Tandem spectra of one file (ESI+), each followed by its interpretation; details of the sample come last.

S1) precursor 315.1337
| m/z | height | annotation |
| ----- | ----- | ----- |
| 82.069 | 27 |  |
| 94.064 | 26 | C6H8N+ |
| 95.075 | 25 |  |
| 96.080 | 60 | C6H10N+ |
| 108.078 | 33 |  |
| 112.075 | 37 | C6H10NO+ |
| 115.052 | 48 |  |
| 118.066 | 26 | C8H8N+ |
| 120.079 | 34 |  |
| 124.072 | 45 |  |
| 128.050 | 23 |  |
| 130.064 | 171 | C9H8N+ |
| 132.044 | 57 | C8H6NO+ |
| 138.091 | 163 | C8H12NO+ |
| 142.068 | 34 |  |
| 146.059 | 250 | C9H8NO+ |
| 156.077 | 26 |  |
| 158.060 | 181 | C10H8NO+ |
| 160.075 | 154 | C10H10NO+ |
| 161.081 | 25 | C7H13O4+ |
| 170.081 | 502 | C8H12NO3+ |
| 171.081 | 64 |  |
| 182.080 | 47 | C9H12NO3+ |
| 186.058 | 27 |  |
| 211.121 | 27 | C14H15N2+ |
| 236.100 | 23 |  |
| 251.119 | 52 | C16H15N2O+ loss of CH2O2 + H2O |
| 253.130 | 22 |  |
| 255.113 | 50 | C15H15N2O2+ loss of C2H4O2 |
| 269.128 | 75 | C16H17N2O2+ loss of CH2O2 |
| 270.123 | 22 |  |
| 271.144 | 71 | C16H19N2O2+ loss of CO2 |
| 273.140 | 29 |  |
| 297.123 | 60 | C17H17N2O3+ loss of H2O |
| 313.111 | 26 |  |
| 315.134 | 999 | C17H19N2O4+ precursor |
Assignment: C17H19N2O4+; most likely C17H18N2O4 as [M+H]+. No structure assigned. Estimated probability 0.78. Elutes at 153 s.

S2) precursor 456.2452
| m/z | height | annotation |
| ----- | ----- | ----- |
| 84.078 | 62 |  |
| 86.060 | 69 | C4H8NO+ |
| 86.095 | 57 |  |
| 112.083 | 31 |  |
| 127.086 | 999 | C6H11N2O+ |
| 128.089 | 99 |  |
| 129.102 | 53 | C6H13N2O+ |
| 143.080 | 67 | C6H11N2O2+ |
| 143.118 | 29 |  |
| 144.080 | 29 |  |
| 155.080 | 986 | C7H11N2O2+ |
| 156.082 | 34 |  |
| 157.094 | 43 |  |
| 169.139 | 37 |  |
| 171.076 | 133 | C7H11N2O3+ |
| 197.127 | 54 | C10H17N2O2+ |
| 215.138 | 169 | C10H19N2O3+ |
| 229.152 | 90 |  |
| 250.131 | 31 |  |
| 268.128 | 119 | C12H18N3O4+ |
| 268.166 | 38 |  |
| 272.159 | 129 | C12H22N3O4+ |
| 284.161 | 41 |  |
| 286.133 | 45 | C7H20N5O7+ |
| 286.173 | 86 | C13H24N3O4+ |
| 302.171 | 340 |  |
| 303.175 | 42 |  |
| 325.152 | 86 |  |
| 358.194 | 68 | C16H28N3O6+ loss of C4H6N2O |
| 399.220 | 154 | C18H31N4O6+ loss of C2H3NO |
| 400.231 | 46 |  |
| 411.216 | 30 |  |
| 438.240 | 58 |  |
| 439.229 | 52 |  |
| 440.250 | 35 |  |
| 456.245 | 409 | C20H34N5O7+ precursor |
Assignment: C20H34N5O7+; most likely C20H33N5O7 as [M+H]+. No structure assigned. Estimated probability 0.93. Elutes at 131 s.

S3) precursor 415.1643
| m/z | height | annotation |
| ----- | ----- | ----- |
| 76.040 | 40 | C2H6NO2+ |
| 84.044 | 48 | C4H6NO+ |
| 84.080 | 45 | C5H10N+ |
| 86.060 | 66 | C4H8NO+ |
| 86.096 | 123 | C5H12N+ |
| 87.105 | 53 |  |
| 102.054 | 88 | C4H8NO2+ |
| 110.070 | 76 | C5H8N3+ |
| 127.090 | 40 |  |
| 128.091 | 40 |  |
| 129.099 | 67 |  |
| 130.051 | 41 |  |
| 136.076 | 513 | C8H10NO+ |
| 141.065 | 115 | C6H9N2O2+ |
| 143.080 | 62 | C6H11N2O2+ |
| 155.083 | 45 |  |
| 157.096 | 110 | C7H13N2O2+ |
| 169.061 | 102 | C7H9N2O3+ |
| 169.135 | 50 |  |
| 185.097 | 58 | C13H13O+ |
| 209.106 | 38 |  |
| 227.114 | 116 | C9H15N4O3+ |
| 238.119 | 125 | C11H16N3O3+ |
| 244.141 | 48 |  |
| 247.111 | 999 | C10H19N2O3S+ |
| 248.112 | 117 |  |
| 249.105 | 61 | C13H17N2OS+ |
| 266.113 | 765 | C12H16N3O4+ |
| 267.115 | 103 |  |
| 273.153 | 39 |  |
| 304.132 | 72 | C12H22N3O4S+ |
| 321.157 | 353 |  |
| 322.158 | 67 |  |
| 355.169 | 53 |  |
| 367.164 | 54 |  |
| 415.165 | 52 | C17H27N4O6S+ precursor |
Assignment: C17H27N4O6S+; most likely C17H26N4O6S as [M+H]+. No structure assigned. Estimated probability 0.90. Elutes at 129 s.
Structure candidates for C17H26N4O6S [M+H]+, most likely first: CSCCC(NC(=O)C1CCCN1C(=O)CNC(=O)C1CCC(=O)N1)C(=O)O (in silico): 0.14; other: 0.86

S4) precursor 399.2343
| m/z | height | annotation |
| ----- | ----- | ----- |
| 84.045 | 120 | C4H6NO+ |
| 86.095 | 189 | C5H12N+ |
| 108.079 | 28 | C7H10N+ |
| 110.071 | 38 | C5H8N3+ |
| 112.088 | 33 |  |
| 115.087 | 52 |  |
| 116.070 | 124 | C5H10NO2+ |
| 120.066 | 45 | C4H10NO3+ |
| 121.091 | 29 |  |
| 127.091 | 36 |  |
| 128.070 | 29 | C6H10NO2+ |
| 129.063 | 34 |  |
| 129.101 | 27 |  |
| 130.083 | 28 |  |
| 134.068 | 28 |  |
| 143.115 | 29 |  |
| 155.081 | 100 | C7H11N2O2+ |
| 158.089 | 126 |  |
| 167.082 | 35 |  |
| 169.101 | 28 | C13H13+ |
| 171.076 | 59 | C7H11N2O3+ |
| 175.118 | 92 | C6H15N4O2+ |
| 183.149 | 36 | C10H19N2O+ |
| 187.106 | 40 | C8H15N2O3+ |
| 188.072 | 49 |  |
| 192.066 | 28 | C10H10NO3+ |
| 197.128 | 194 | C10H17N2O2+ |
| 225.123 | 31 | C11H17N2O3+ |
| 231.095 | 28 | C7H13N5O4+• |
| 315.714 | 28 |  |
| 316.657 | 30 |  |
| 364.162 | 31 |  |
| 373.852 | 32 |  |
| 380.188 | 28 |  |
| 382.208 | 47 | C17H28N5O5+ loss of NH3 |
| 399.235 | 999 | C17H31N6O5+ precursor |
Assignment: C17H31N6O5+; most likely C17H30N6O5 as [M+H]+. No structure assigned. Estimated probability 0.95. Elutes at 49 s.
Structure candidates for C17H30N6O5 [M+H]+, most likely first: CC(C)CC(NC(=O)C1CCC(=O)N1)C(=O)NC(CCCN=C(N)N)C(=O)O: 0.42; Pyroglutamylisoleucylarginine, CCC(C)C(NC(=O)C1CCC(=O)N1)C(=O)NC(CCCN=C(N)N)C(=O)O: 0.26; other: 0.32

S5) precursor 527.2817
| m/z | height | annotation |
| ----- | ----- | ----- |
| 84.045 | 21 |  |
| 86.059 | 125 | C4H8NO+ |
| 86.096 | 78 | C5H12N+ |
| 116.075 | 24 |  |
| 127.087 | 90 | C6H11N2O+ |
| 129.059 | 21 |  |
| 136.077 | 37 |  |
| 143.081 | 148 | C6H11N2O2+ |
| 143.118 | 80 | C7H15N2O+ |
| 155.083 | 122 |  |
| 156.075 | 42 |  |
| 171.074 | 96 |  |
| 171.112 | 32 |  |
| 173.094 | 19 |  |
| 181.099 | 21 |  |
| 185.091 | 21 |  |
| 187.108 | 511 | C8H15N2O3+ |
| 188.111 | 76 |  |
| 209.133 | 20 |  |
| 244.128 | 131 | C10H18N3O4+ |
| 244.163 | 22 |  |
| 245.111 | 20 |  |
| 268.139 | 23 |  |
| 284.160 | 32 |  |
| 286.140 | 19 |  |
| 286.176 | 25 |  |
| 339.177 | 24 |  |
| 342.171 | 27 |  |
| 357.119 | 24 |  |
| 357.176 | 999 | C15H25N4O6+ |
| 358.178 | 187 |  |
| 359.190 | 35 |  |
| 438.223 | 25 |  |
| 506.290 | 20 |  |
| 518.747 | 22 |  |
| 524.290 | 45 |  |
Assignment: C23H39N6O8+; most likely C23H38N6O8 as [M+H]+. No structure assigned. Estimated probability 0.94. Elutes at 130 s.
Structure candidates for C23H38N6O8 [M+H]+, most likely first: CC(C)CC(NC(=O)CN)C(=O)N1CC(O)CC1C(=O)NCC(=O)N1CCCC1C(=O)NC(C)C(=O)O (in silico): 0.08; CCC(C)C(NC(=O)CN)C(=O)N1CC(O)CC1C(=O)NCC(=O)N1CCCC1C(=O)NC(C)C(=O)O (in silico): 0.04; other: 0.88

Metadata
Species named by the depositors: Homo sapiens
MS platform: maXis
Study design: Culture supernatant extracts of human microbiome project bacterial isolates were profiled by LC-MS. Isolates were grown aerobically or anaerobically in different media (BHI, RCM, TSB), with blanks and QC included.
Run details: method: C18 reverse phase, positive ESI, maXis Impact HD; strain: Citrobacter freundii 4 7 47CFAA; setting: aerobic; material: culture supernatant; medium: brain heart infusion broth; extract: SPE, 100% methanol elution
Study: HMP cultures full set
Keywords: bacteria, cultures, gut
